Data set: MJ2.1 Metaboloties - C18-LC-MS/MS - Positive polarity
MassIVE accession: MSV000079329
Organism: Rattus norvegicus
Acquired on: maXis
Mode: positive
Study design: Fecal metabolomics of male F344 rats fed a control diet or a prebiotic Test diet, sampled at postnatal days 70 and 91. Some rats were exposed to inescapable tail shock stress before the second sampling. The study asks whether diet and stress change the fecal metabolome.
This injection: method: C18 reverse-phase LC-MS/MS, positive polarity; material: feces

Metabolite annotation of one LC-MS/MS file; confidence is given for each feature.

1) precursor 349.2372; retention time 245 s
289.2159 | 1000 [C19H29O2+ loss of C2H4O2]
313.2155 | 954 [C21H29O2+ loss of 2 H2O]
331.2263 | 920 [C21H31O3+ loss of H2O]
271.2052 | 495 [C19H27O+ loss of C2H6O3]
85.0649 | 476 [C5H9O+]
295.2047 | 374 [C21H27O+ loss of 3 H2O]
253.1950 | 342 [C19H25+ loss of C2H8O4]
147.1168 | 316 [C11H15+]
287.1999 | 284 [C19H27O2+ loss of C2H6O2]
349.2373 | 259 [precursor]
107.0855 | 258 [C8H11+]
133.1011 | 240 [C10H13+]
95.0855 | 221 [C7H11+]
269.1898 | 218 [C19H25O+ loss of C2H8O3]
145.1011 | 216 [C11H13+]
159.1171 | 213 [C12H15+]
173.1325 | 196 [C13H17+]
225.1639 | 193
227.1793 | 183 [C17H23+]
171.1170 | 183 [C13H15+]
119.0856 | 176 [C9H11+]
121.1012 | 170 [C9H13+]
285.2208 | 159 [C20H29O+ loss of CH2O2 + H2O]
211.1483 | 151
157.1014 | 149 [C12H13+]
109.1012 | 149 [C8H13+]
161.1327 | 146 [C12H17+]
197.1327 | 143
93.0699 | 140 [C7H9+]
267.2105 | 130 [C20H27+ loss of CH6O4]
81.0701 | 129 [C6H9+]
131.0856 | 125 [C10H11+]
213.1636 | 125 [C16H21+]
135.1168 | 123 [C10H15+]
251.1795 | 119 [C19H23+ loss of C2H10O4]
105.0698 | 115 [C8H9+]
Call: Ion C21H33O4+, likely [M+H]+ of C21H32O4; structure open. Class: Steroids and steroid derivatives. (p = 0.94).
Candidates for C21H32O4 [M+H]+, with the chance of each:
  CC(=O)C1(O)CCC2C3CCC4CC(O)CCC4(C)C3C(=O)CC21C 0.35
  CC(=O)C1CCC2C3CCC4CC(O)C(O)CC4(C)C3C(=O)CC12C 0.09
  Alfadolone, CC12CC(=O)C3C(CCC4CC(O)CCC43C)C1CCC2C(=O)CO 0.08
  CC(=O)C1CCC2C3CCC4CC(=O)C(O)(O)CC4(C)C3CCC12C 0.04
  CC(=O)C1CCC2C3CCC4CC5(O)CCC4(C)C3(O5)C(O)CC12C 0.03
  not listed 0.41

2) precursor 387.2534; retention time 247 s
369.2427 | 1000 [C24H33O3+ loss of H2O]
351.2321 | 780 [C24H31O2+ loss of 2 H2O]
387.2529 | 721 [precursor]
157.1013 | 429 [C12H13+]
333.2210 | 241 [C24H29O+ loss of 3 H2O]
81.0700 | 218
309.1845 | 215
213.1630 | 185 [C16H21+]
171.1167 | 176 [C13H15+]
95.0857 | 173 [C7H11+]
159.1168 | 166 [C12H15+]
93.0699 | 158 [C7H9+]
121.1014 | 145 [C9H13+]
107.0855 | 142 [C8H11+]
223.1489 | 141 [C17H19+]
147.1169 | 131 [C11H15+]
209.1334 | 130 [C16H17+]
133.1012 | 128 [C10H13+]
286.1925 | 127
173.0965 | 126 [C12H13O+]
173.1327 | 125 [C13H17+]
145.1011 | 125 [C11H13+]
195.1170 | 124 [C15H15+]
99.0441 | 123
197.1323 | 122 [C15H17+]
123.0804 | 122 [C8H11O+]
155.0858 | 114 [C12H11+]
183.1171 | 106 [C14H15+]
69.0702 | 104
105.0698 | 104 [C8H9+]
341.2473 | 104
175.1123 | 104 [C12H15O+]
315.2093 | 101
251.1791 | 100
137.0599 | 97
370.2469 | 96
Call: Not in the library, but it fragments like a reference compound (CC(CCC(=O)O)C1CCC2C3CC(=O)C4CC(=O)CCC4(C)C3CCC12C) offset by -2.0157 = -H2. (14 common, 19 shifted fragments) Likely C24H34O4, observed as [M+H]+. The formula is firmer than the structure.

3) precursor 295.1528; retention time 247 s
231.1381 | 1000 [C15H19O2+ loss of CH2O2 + H2O]
259.1328 | 765 [C16H19O3+ loss of 2 H2O]
277.1430 | 461 [C16H21O4+ loss of H2O]
241.1223 | 326 [C16H17O2+ loss of 3 H2O]
165.0912 | 239 [C10H13O2+]
189.0905 | 214 [C12H13O2+]
217.1226 | 193 [C14H17O2+ loss of C2H6O3]
215.1068 | 188 [C14H15O2+ loss of C2H8O3]
203.1064 | 169 [C13H15O2+ loss of C3H8O3]
93.0700 | 120 [C7H9+]
189.1276 | 106 [C13H17O+]
56.9652 | 101
81.0700 | 98 [C6H9+]
213.1278 | 96 [C15H17O+ loss of CH6O4]
232.1410 | 92
139.0753 | 89 [C8H11O2+]
151.0757 | 84 [C9H11O2+]
261.1483 | 78
278.1478 | 78
254.1532 | 73
236.1430 | 70
216.1136 | 41
227.1382 | 41
245.1473 | 40
55.0547 | 39
107.0853 | 38
263.1587 | 38
171.1163 | 36
202.0990 | 36
95.0855 | 36
273.1020 | 35
203.1431 | 34
223.1134 | 33
177.0908 | 33
105.0696 | 31
260.1367 | 30
Call: Ion C16H23O5+, likely [M+H]+ of C16H22O5; structure open. (p = 0.77).
Candidates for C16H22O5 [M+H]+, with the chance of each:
  Tocopheronic acid, CC1=C(C)C(=O)C(CCC(C)(O)CCC(=O)O)=C(C)C1=O 0.48
  not listed 0.52

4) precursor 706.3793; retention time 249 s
706.3806 | 1000 [precursor]
581.2959 | 352 [C40H38FN2O+]
439.1848 | 260 [C33H24F+]
343.1648 | 231 [C19H23N2O4+]
289.1176 | 228 [C15H17N2O4+]
180.1016 | 70 [C10H14NO2+]
444.2016 | 69 [C25H26N5O3+]
456.2142 | 62 [C33H27FN+]
582.3008 | 56
83.0859 | 54 [C6H11+]
86.0968 | 54 [C5H12N+]
378.4460 | 52
545.1987 | 50 [C35H28FNO4+•]
85.0651 | 46 [C5H9O+]
361.3994 | 45
55.0546 | 45 [C4H7+]
Call: Level 4: C42H48FN5O4 | [M+H]+.

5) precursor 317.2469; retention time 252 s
253.1954 | 1000 [C19H25+ loss of C2H8O2]
81.0701 | 730 [C6H9+]
121.1012 | 699 [C9H13+]
147.1168 | 673 [C11H15+]
271.2048 | 663 [C19H27O+ loss of C2H6O]
107.0856 | 605 [C8H11+]
95.0855 | 569 [C7H11+]
135.1168 | 560 [C10H15+]
317.2476 | 553 [precursor]
133.1014 | 509 [C10H13+]
145.1009 | 509 [C11H13+]
187.1478 | 500 [C14H19+]
299.2362 | 479 [C21H31O+ loss of H2O]
299.2002 | 447
161.1324 | 432 [C12H17+]
209.1175 | 429
281.2259 | 415 [C21H29+ loss of 2 H2O]
109.1011 | 405 [C8H13+]
123.1168 | 375 [C9H15+]
149.0961 | 370 [C10H13O+]
105.0698 | 370 [C8H9+]
93.0700 | 361 [C7H9+]
173.1324 | 349 [C13H17+]
131.0858 | 346 [C10H11+]
197.1324 | 317
119.0856 | 305 [C9H11+]
163.1119 | 303 [C11H15O+]
67.0546 | 299 [C5H7+]
185.1331 | 299 [C14H17+]
159.1168 | 281 [C12H15+]
211.1489 | 263
175.1117 | 252 [C12H15O+]
199.1479 | 153 [C15H19+]
191.1438 | 144 [C13H19O+]
157.1006 | 142 [C12H13+]
91.0542 | 130 [C7H7+]
Call: The ion is C21H33O2+. (p = 1.00).
Candidates, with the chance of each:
  pregnenolone, CC(=O)C1CCC2C3CC=C4CC(O)CCC4(C)C3CCC12C as [M+H]+ 0.41
  CC=C1CCC2C3CCC4CC(O)CCC4(C)C3C(=O)CC12C as [M+H]+ 0.08
  CC(=O)C1CCC2C3CC(O)C4CC(O)CCC4(C)C3CCC12C as [M+H-H2O]+ 0.05
  pregn-20-yne-3,17-diol, (3alpha,5beta,17alpha)-, C#CC1(O)CCC2C3CCC4CC(O)CCC4(C)C3CCC21C as [M+H]+ 0.04
  CC12CCC(O)CC1=CCC1C2CCC2(C)C1CCC21CCO1 as [M+H]+ 0.04
  not listed 0.38

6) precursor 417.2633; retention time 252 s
381.2426 | 1000 [C25H33O3+ loss of 2 H2O]
399.2531 | 928 [C25H35O4+ loss of H2O]
363.2320 | 434 [C25H31O2+ loss of 3 H2O]
273.1481 | 433 [C17H21O3+]
417.2641 | 422 [precursor]
107.0855 | 407 [C8H11+]
353.2478 | 320 [C24H33O2+ loss of CH2O2 + H2O]
255.1377 | 253 [C17H19O2+]
135.0804 | 241 [C9H11O+]
241.1222 | 223 [C16H17O2+]
227.1430 | 200 [C16H19O+]
95.0855 | 198 [C7H11+]
151.0755 | 191 [C9H11O2+]
145.1012 | 177 [C11H13+]
275.1628 | 151
213.1274 | 150 [C15H17O+]
173.0960 | 148 [C12H13O+]
121.1011 | 148 [C9H13+]
123.0803 | 147 [C8H11O+]
382.2459 | 138
400.2566 | 137
105.0698 | 136 [C8H9+]
85.0649 | 129 [C5H9O+]
355.2635 | 124 [C24H35O2+ loss of CH2O3]
81.0700 | 122 [C6H9+]
109.1011 | 121 [C8H13+]
121.0648 | 120 [C8H9O+]
335.2363 | 118 [C24H31O+ loss of CH6O4]
159.0804 | 118 [C11H11O+]
215.1433 | 117 [C15H19O+]
119.0855 | 115 [C9H11+]
93.0699 | 113 [C7H9+]
209.1327 | 111 [C16H17+]
259.1691 | 108 [C17H23O2+]
223.1121 | 108 [C16H15O+]
229.1584 | 107 [C16H21O+]
Call: The ion is C25H37O5+. Class: Prenol lipids. (p = 1.00)

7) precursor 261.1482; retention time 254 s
243.1379 | 1000 [C16H19O2+ loss of H2O]
261.1484 | 771 [precursor]
215.1433 | 460 [C15H19O+ loss of CH2O2]
99.0441 | 437 [C5H7O2+]
199.1118 | 398 [C14H15O+ loss of C2H6O2]
147.0806 | 243 [C10H11O+]
133.1012 | 213 [C10H13+]
101.0598 | 209 [C5H9O2+]
201.1274 | 206 [C14H17O+ loss of C2H4O2]
225.1276 | 196 [C16H17O+ loss of 2 H2O]
159.0806 | 184 [C11H11O+]
183.1167 | 178 [C14H15+ loss of C2H6O3]
197.1325 | 157 [C15H17+ loss of CH2O2 + H2O]
119.0855 | 146 [C9H11+]
173.1327 | 146 [C13H17+ loss of C3H4O3]
161.0964 | 139 [C11H13O+]
135.0804 | 122 [C9H11O+]
173.0961 | 121 [C12H13O+ loss of C4H8O2]
163.0756 | 108 [C10H11O2+ loss of C6H10O]
187.1119 | 95 [C13H15O+ loss of C3H6O2]
148.0885 | 90
244.1416 | 86
55.0548 | 74 [C4H7+]
71.0495 | 74 [C4H7O+]
186.1040 | 69
155.0854 | 69 [C12H11+]
131.0857 | 59 [C10H11+]
81.0700 | 59 [C6H9+]
129.0546 | 57 [C6H9O3+]
145.1014 | 56 [C11H13+]
105.0699 | 55 [C8H9+]
83.0493 | 54 [C5H7O+]
159.1168 | 51 [C12H15+]
107.0856 | 48 [C8H11+]
143.0854 | 42 [C11H11+]
137.0597 | 42 [C8H9O2+]
Call: The ion is C16H21O3+. (p = 1.00)

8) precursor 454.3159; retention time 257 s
147.1169 | 1000 [C11H15+]
383.2582 | 869 [C25H35O3+ loss of H9NO3]
165.1275 | 607 [C11H17O+]
159.1170 | 592 [C12H15+]
365.2476 | 584 [C25H33O2+ loss of H11NO4]
145.1013 | 415 [C11H13+]
173.1325 | 343 [C13H17+]
323.2365 | 312 [C23H31O+]
355.2635 | 286 [C24H35O2+ loss of CH9NO4]
305.2245 | 282
161.1325 | 248 [C12H17+]
171.1167 | 233 [C13H15+]
101.0597 | 228 [C5H9O2+]
121.1010 | 223 [C9H13+]
95.0856 | 219 [C7H11+]
109.1011 | 217 [C8H13+]
157.1016 | 212 [C12H13+]
401.2704 | 211 [C25H37O4+ loss of 2 H2O + NH3]
107.0855 | 204 [C8H11+]
347.2393 | 203
105.0700 | 201 [C8H9+]
185.1322 | 183 [C14H17+]
81.0700 | 178 [C6H9+]
177.1274 | 175 [C12H17O+]
255.2107 | 172
133.1012 | 164 [C10H13+]
197.1330 | 159 [C15H17+]
175.1123 | 157 [C12H15O+]
119.0855 | 157 [C9H11+]
135.1170 | 149 [C10H15+]
149.1331 | 148 [C11H17+]
93.0699 | 146 [C7H9+]
193.1219 | 146 [C12H17O2+]
163.1115 | 140 [C11H15O+]
341.2484 | 134 [C23H33O2+]
207.1380 | 120 [C13H19O2+]
Call: Ion C25H44NO6+, likely [M+NH4]+ of C25H40O6; structure open. (p = 0.97)

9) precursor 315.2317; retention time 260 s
315.2315 | 1000 [precursor]
269.1902 | 235 [C19H25O+ loss of C2H6O]
81.0700 | 223 [C6H9+]
107.0855 | 201 [C8H11+]
95.0856 | 179 [C7H11+]
297.2204 | 167 [C21H29O+ loss of H2O]
147.1169 | 155 [C11H15+]
93.0698 | 154 [C7H9+]
119.0855 | 138 [C9H11+]
105.0699 | 135 [C8H9+]
145.1014 | 130 [C11H13+]
133.1010 | 129 [C10H13+]
135.1167 | 129 [C10H15+]
159.1168 | 128 [C12H15+]
279.2104 | 126 [C21H27+ loss of 2 H2O]
149.0601 | 114 [C9H9O2+]
161.1324 | 111 [C12H17+]
121.1014 | 109 [C9H13+]
157.1015 | 108 [C12H13+]
109.1011 | 103 [C8H13+]
131.0856 | 90 [C10H11+]
91.0542 | 87 [C7H7+]
173.1325 | 87 [C13H17+]
149.1323 | 84 [C11H17+]
117.0698 | 82 [C9H9+]
175.1478 | 82 [C13H19+]
163.1113 | 71 [C11H15O+]
251.1787 | 69 [C19H23+ loss of C2H8O2]
175.1119 | 65 [C12H15O+]
223.1160 | 62
195.1163 | 62
185.1321 | 61 [C14H17+]
67.0546 | 59 [C5H7+]
143.0854 | 59 [C11H11+]
171.1170 | 36 [C13H15+]
199.1481 | 34 [C15H19+]
Call: The ion is C21H31O2+. (p = 1.00).
Candidates, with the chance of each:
  Alfaxalone, CC(=O)C1CCC2C3CCC4CC(O)CCC4(C)C3C(=O)CC12C as [M+H-H2O]+ 0.30
  5beta-dihydrodeoxycorticosterone, CC12CCC(=O)CC1CCC1C2CCC2(C)C(C(=O)CO)CCC12 as [M+H-H2O]+ 0.19
  Tetrahydrodeoxycortisol, CC12CCC(O)CC1CCC1C2CCC2(C)C1CCC2(O)C(=O)CO as [M+H-2H2O]+ 0.04
  CC12CCC3C(CCC4CC(CC(=O)O)=CCC43C)C1CCC2O as [M+H-H2O]+ 0.03
  not listed 0.44

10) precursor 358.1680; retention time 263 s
261.1483 | 1000 [C16H21O3+ loss of CH7NO2S]
243.1379 | 717 [C16H19O2+]
341.1420 | 319 [C17H25O5S+ loss of NH3]
227.0738 | 200 [C11H15O3S+]
99.0441 | 76 [C5H7O2+]
262.1518 | 74
215.1431 | 58 [C15H19O+]
244.1412 | 47
199.1116 | 45 [C14H15O+]
323.1311 | 37
148.0882 | 32
342.1443 | 28
133.1011 | 27
Call: The ion is C17H28NO5S+. (p = 0.97)

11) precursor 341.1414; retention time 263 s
261.1483 | 1000 [C16H21O3+ loss of CH4O2S]
243.1379 | 995 [C16H19O2+ loss of CH6O3S]
227.0740 | 256 [C11H15O3S+]
215.1433 | 124 [C15H19O+]
199.1114 | 119 [C14H15O+]
99.0440 | 114 [C5H7O2+]
341.1403 | 107 [precursor]
244.1412 | 83
262.1517 | 79
148.0881 | 66
147.0807 | 52 [C10H11O+]
133.1012 | 47 [C10H13+]
107.0855 | 36
225.1274 | 32
161.0964 | 32
163.0750 | 31
101.0593 | 21
183.1169 | 20
Call: The ion is C17H25O5S+. This ion alone may not settle the call. (p = 0.94)

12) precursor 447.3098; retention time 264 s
121.0648 | 1000 [C8H9O+]
429.3060 | 795
411.2888 | 728 [C27H39O3+ loss of 2 H2O]
109.1012 | 692 [C8H13+]
95.0855 | 663 [C7H11+]
81.0701 | 567 [C6H9+]
145.1013 | 499 [C11H13+]
411.2148 | 494
107.0855 | 443 [C8H11+]
393.2791 | 437 [C27H37O2+ loss of 3 H2O]
161.1326 | 385 [C12H17+]
355.2632 | 374 [C24H35O2+ loss of C3H8O3]
133.1012 | 366 [C10H13+]
121.1012 | 365 [C9H13+]
147.1167 | 354 [C11H15+]
220.0795 | 349
135.1166 | 316 [C10H15+]
171.1169 | 314 [C13H15+]
119.0855 | 306 [C9H11+]
159.1170 | 300 [C12H15+]
185.1321 | 284 [C14H17+]
93.0699 | 279 [C7H9+]
173.0960 | 274 [C12H13O+]
173.1324 | 264 [C13H17+]
157.1010 | 241 [C12H13+]
105.0698 | 236 [C8H9+]
305.1666 | 224
199.1466 | 193
429.2614 | 188
131.0854 | 142 [C10H11+]
187.1478 | 137 [C14H19+]
143.0860 | 133 [C11H11+]
383.2953 | 131 [C26H39O2+ loss of CH2O2 + H2O]
197.1331 | 130 [C15H17+]
165.1279 | 126 [C11H17O+]
175.1124 | 124 [C12H15O+]
Call: The ion is C27H43O5+. Class: Steroids and steroid derivatives. (p = 1.00)

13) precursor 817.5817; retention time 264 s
355.2634 | 1000 [C24H35O2+]
373.2739 | 473 [C24H37O3+]
337.2522 | 147 [C24H33O+]
356.2666 | 111
81.0700 | 85 [C6H9+]
159.1169 | 76 [C12H15+]
135.1168 | 67 [C10H15+]
161.1324 | 58 [C12H17+]
319.2416 | 55 [C24H31+]
374.2771 | 55
213.1638 | 47 [C16H21+]
147.1167 | 46 [C11H15+]
391.2843 | 46 [C24H39O4+]
309.2567 | 43 [C23H33+]
245.1536 | 39
199.1480 | 38
145.1011 | 37
107.0855 | 35
273.1848 | 31
133.1009 | 30
227.1791 | 28
105.0698 | 28
247.1693 | 28
313.2159 | 27
93.0699 | 25
95.0856 | 24
119.0854 | 24
193.1220 | 24
175.1478 | 23
173.1326 | 23
131.0854 | 21
121.1012 | 20
Call: The ion is C48H81O10+. Class: Steroids and steroid derivatives. (p = 1.00).
Candidates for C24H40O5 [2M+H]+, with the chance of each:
  Muricholic acid, CC(CCC(=O)O)C1CCC2C3C(O)C(O)C4CC(O)CCC4(C)C3CCC12C 0.30
  not listed 0.70

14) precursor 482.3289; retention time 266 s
108.0478 | 1000 [C3H10NOS+]
418.3318 | 764 [C26H44NO3+ loss of CH4OS]
400.3211 | 490 [C26H42NO2+ loss of CH6O2S]
446.3083 | 350 [C27H44NO2S+ loss of 2 H2O]
464.3205 | 272 [C27H46NO3S+ loss of H2O]
75.0265 | 219 [C3H7S+]
382.3123 | 215
339.2686 | 166 [C24H35O+]
429.2997 | 134
428.2918 | 118
411.2885 | 99
81.0700 | 91 [C6H9+]
95.0854 | 88 [C7H11+]
90.0371 | 83 [C3H8NS+]
159.1171 | 81 [C12H15+]
321.2556 | 78
98.0599 | 76 [C5H8NO+]
147.1169 | 68 [C11H15+]
161.1322 | 67 [C12H17+]
419.3335 | 67
109.1014 | 63 [C8H13+]
417.3197 | 61
92.0527 | 59 [C3H10NS+]
213.1637 | 59 [C16H21+]
145.1006 | 58 [C11H13+]
93.0697 | 56 [C7H9+]
211.1483 | 55 [C16H19+]
133.1011 | 53 [C10H13+]
105.0698 | 50 [C8H9+]
83.0859 | 43 [C6H11+]
107.0860 | 43 [C8H11+]
135.1167 | 33
157.1016 | 33
447.3052 | 32
401.3245 | 32
185.1328 | 32
Call: Ion C27H48NO4S+, likely [M+H]+ of C27H47NO4S; structure open. Class: Steroids and steroid derivatives. (p = 0.87).
Candidates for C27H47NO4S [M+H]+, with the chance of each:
  CC(CCC(=O)NCCS(C)=O)C1CCC2C3C(O)CC4CC(O)CCC4(C)C3CCC12C 0.10
  CC(CCC(=O)NCCS(C)=O)C1CCC2C3CCC4CC(O)CCC4(C)C3CC(O)C12C 0.08
  CSCCNC(=O)CCC(C)C1CCC2C3C(O)CC4CC(O)CCC4(C)C3CC(O)C12C 0.05
  CSCCNC(=O)CCC(C)C1CCC2C3C(O)C(O)C4CC(O)CCC4(C)C3CCC12C 0.03
  CC(CCC(=O)NCCS(C)=O)C1CCC2C3CC(O)C4CC(O)CCC4(C)C3CCC12C (in silico) 0.03
  not listed 0.71

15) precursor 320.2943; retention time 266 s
320.2946 | 1000 [precursor]
91.0543 | 445 [C7H7+]
228.2323 | 229 [C14H30NO+ loss of C7H8]
58.0656 | 125 [C3H8N+]
229.2358 | 16
92.0576 | 15
212.2368 | 12
Call: Ion C21H38NO+, likely [M]+ of C21H38NO; structure open. Class: Benzene and substituted derivatives. (p = 0.95).
Candidates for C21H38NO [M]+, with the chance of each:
  benzyl-(12-hydroxydodecyl)-dimethylazanium, C[N+](C)(CCCCCCCCCCCCO)Cc1ccccc1 0.48
  benzyl-(2-hydroxydodecyl)-dimethylazanium, CCCCCCCCCCC(O)C[N+](C)(C)Cc1ccccc1 0.12
  benzyl-(11-hydroxydodecyl)-dimethylazanium, CC(O)CCCCCCCCCC[N+](C)(C)Cc1ccccc1 0.10
  not listed 0.30

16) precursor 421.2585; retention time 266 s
339.2324 | 1000 [C23H31O2+ loss of CH6O4]
403.2478 | 966 [C24H35O5+ loss of H2O]
145.1013 | 957 [C11H13+]
385.2364 | 901 [C24H33O4+ loss of 2 H2O]
133.1012 | 848 [C10H13+]
367.2275 | 714 [C24H31O3+ loss of 3 H2O]
257.1538 | 621 [C17H21O2+]
357.2422 | 608 [C23H33O3+ loss of CH2O2 + H2O]
215.1432 | 575 [C15H19O+]
229.1593 | 566 [C16H21O+]
247.1695 | 563 [C16H23O2+]
349.2166 | 522 [C24H29O2+ loss of H8O4]
341.2480 | 505 [C23H33O2+ loss of CH4O4]
147.1169 | 499 [C11H15+]
233.1537 | 484 [C15H21O2+]
159.1170 | 472 [C12H15+]
135.1169 | 468 [C10H15+]
321.2216 | 468 [C23H29O+]
195.1382 | 458 [C12H19O2+]
197.1323 | 433 [C15H17+]
81.0701 | 412 [C6H9+]
361.2384 | 402 [C22H33O4+ loss of C2H4O2]
119.0856 | 396 [C9H11+]
163.1118 | 392 [C11H15O+]
93.0700 | 391 [C7H9+]
211.1479 | 388 [C16H19+]
177.1272 | 367 [C12H17O+]
95.0856 | 359 [C7H11+]
107.0855 | 346 [C8H11+]
105.0699 | 313 [C8H9+]
121.1012 | 300 [C9H13+]
143.0856 | 286 [C11H11+]
131.0852 | 282 [C10H11+]
151.1118 | 272 [C10H15O+]
157.1012 | 267 [C12H13+]
99.0440 | 252 [C5H7O2+]
Call: The ion is C24H37O6+. Class: Steroids and steroid derivatives. (p = 0.99)

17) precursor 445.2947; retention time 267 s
275.1637 | 1000 [C17H23O3+]
427.2782 | 520
257.1537 | 512 [C17H21O2+]
109.1013 | 415 [C8H13+]
95.0854 | 391 [C7H11+]
409.2664 | 335
159.1167 | 333 [C12H15+]
107.0855 | 322 [C8H11+]
81.0701 | 288 [C6H9+]
121.1013 | 273 [C9H13+]
133.1012 | 256 [C10H13+]
391.2626 | 252 [C27H35O2+ loss of 3 H2O]
147.1172 | 250 [C11H15+]
239.1431 | 245 [C17H19O+]
119.0854 | 235 [C9H11+]
157.1014 | 224 [C12H13+]
409.3136 | 218
145.1014 | 216 [C11H13+]
135.1169 | 209 [C10H15+]
93.0698 | 205 [C7H9+]
69.0702 | 200 [C5H9+]
123.1171 | 191 [C9H15+]
105.0699 | 180 [C8H9+]
108.0810 | 164
381.2791 | 111 [C26H37O2+ loss of CH2O2 + H2O]
169.1009 | 109 [C13H13+]
149.0601 | 106 [C9H9O2+]
173.1321 | 104 [C13H17+]
399.2907 | 103 [C26H39O3+ loss of CH2O2]
183.1172 | 97 [C14H15+]
171.1166 | 95 [C13H15+]
55.0548 | 93 [C4H7+]
165.0908 | 93 [C10H13O2+]
363.2693 | 90 [C26H35O+ loss of CH6O4]
173.0961 | 84 [C12H13O+]
94.0651 | 83
Call: The ion is C27H41O5+. (p = 0.99)

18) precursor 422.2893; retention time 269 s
405.2638 | 1000 [C24H37O5+ loss of NH3]
387.2529 | 360 [C24H35O4+ loss of H2O + NH3]
369.2426 | 311 [C24H33O3+ loss of 2 H2O + NH3]
351.2319 | 150 [C24H31O2+ loss of H9NO3]
406.2668 | 126
357.2425 | 87 [C23H33O3+ loss of CH7NO2]
341.2466 | 85 [C23H33O2+ loss of CH7NO3]
157.1015 | 79 [C12H13+]
159.1170 | 63 [C12H15+]
403.2476 | 62
107.0857 | 62 [C8H11+]
145.1013 | 58 [C11H13+]
95.0857 | 58 [C7H11+]
358.2466 | 56
367.2271 | 56
81.0702 | 54 [C6H9+]
147.1161 | 52 [C11H15+]
323.2376 | 52 [C23H31O+ loss of CH9NO4]
327.2320 | 48 [C22H31O2+ loss of C2H9NO3]
259.1687 | 48 [C17H23O2+]
131.0859 | 46 [C10H11+]
121.1013 | 45 [C9H13+]
109.1014 | 44 [C8H13+]
339.2321 | 44 [C23H31O2+ loss of CH9NO3]
388.2572 | 41
333.2225 | 41 [C24H29O+ loss of H11NO4]
209.1329 | 36
375.2545 | 36
197.1335 | 35
213.1631 | 35
340.2360 | 34
211.1485 | 34
385.2405 | 32
173.1317 | 27
404.2511 | 22
133.1010 | 22
Call: Ion C24H40NO5+, likely [M+NH4]+ of C24H36O5; structure open. Class: Steroids and steroid derivatives. (p = 0.99)
